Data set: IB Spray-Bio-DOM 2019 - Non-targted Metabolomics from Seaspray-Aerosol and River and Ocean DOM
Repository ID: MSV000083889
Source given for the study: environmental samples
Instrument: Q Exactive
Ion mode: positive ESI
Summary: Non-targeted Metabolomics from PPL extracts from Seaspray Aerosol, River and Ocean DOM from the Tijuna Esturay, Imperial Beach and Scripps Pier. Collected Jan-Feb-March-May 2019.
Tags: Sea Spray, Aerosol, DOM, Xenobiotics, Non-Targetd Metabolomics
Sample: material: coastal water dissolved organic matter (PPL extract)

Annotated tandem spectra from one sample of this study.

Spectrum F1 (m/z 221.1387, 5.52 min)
83.0857  5 <C6H11+>, 87.0441  40 <C4H7O2+>, 87.0805  2, 89.0597  15 <C4H9O2+>, 101.0962  10 <C6H13O+>, 103.0390  100 <C4H7O3+>, 103.0753  87 <C5H11O2+>, 107.0702  11 <C4H11O3+>, 119.0703  16 <C5H11O3+>, 145.1224  2, 147.0652  2
Interpretation: C10H21O5+; most likely C10H20O5 as [M+H]+. No structure assigned.
Possible structures for C10H20O5 [M+H]+ (probability): 2-[2-(2-butoxyethoxy)ethoxy]acetic acid, CCCCOCCOCCOCC(=O)O (34%) | not listed (66%)

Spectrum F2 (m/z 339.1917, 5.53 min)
83.0858  1, 113.0598  4, 114.0633  2, 126.0916  2, 136.0759  13 <C8H10NO+>, 164.0708  100 <C9H10NO2+>, 182.0815  66 <C9H12NO3+>
Interpretation: Best formula C17H26N2O5 as [M+H]+; not identified further.

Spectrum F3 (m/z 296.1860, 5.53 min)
87.0443  4 <C4H7O2+>, 88.0760  1, 114.0915  3, 119.0858  4, 131.0706  2, 132.1021  23 <C6H14NO2+>, 145.0860  1, 147.0807  100 <C10H11O+>, 191.1069  21 <C12H15O2+>, 278.1414  2, 296.1861  9 <C16H26NO4+ precursor>
Interpretation: Composition C16H26NO4+; not identified further.

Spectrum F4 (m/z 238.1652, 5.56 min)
83.0857  4, 87.0442  22 <C4H7O2+>, 89.0598  7 <C4H9O2+>, 101.0962  10 <C6H13O+>, 103.0391  61 <C4H7O3+>, 103.0754  100 <C5H11O2+>, 107.0703  8 <C4H11O3+>, 119.0704  19 <C5H11O3+>, 119.1067  3, 121.0860  1, 147.0653  8, 159.1017  1, 165.0759  5 <C6H13O5+ loss of C4H11N>, 175.1330  8 <C9H19O3+ loss of CH5NO2>, 221.1386  13 <C10H21O5+ loss of NH3>
Interpretation: Composition C10H24NO5+; not identified further.

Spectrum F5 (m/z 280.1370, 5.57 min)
87.0442  1, 88.0758  30 <C4H10NO+>, 114.0914  1 <C6H12NO+>, 117.0700  4 <C9H9+>, 128.1071  21 <C7H14NO+>, 137.0420  2 <C8H9S+>, 146.0727  5, 165.0735  87 <C10H13S+>, 193.0684  5 <C11H13OS+ loss of C4H9NO>, 248.0921  1, 262.1451  1, 280.1370  100 <C15H22NO2S+ precursor>
Interpretation: Level 2: 2-Methyl-4'-(methylthio)-2-morpholinopropiophenone | C15H21NO2S | [M+H]+ | CSc1ccc(C(=O)C(C)(C)N2CCOCC2)cc1
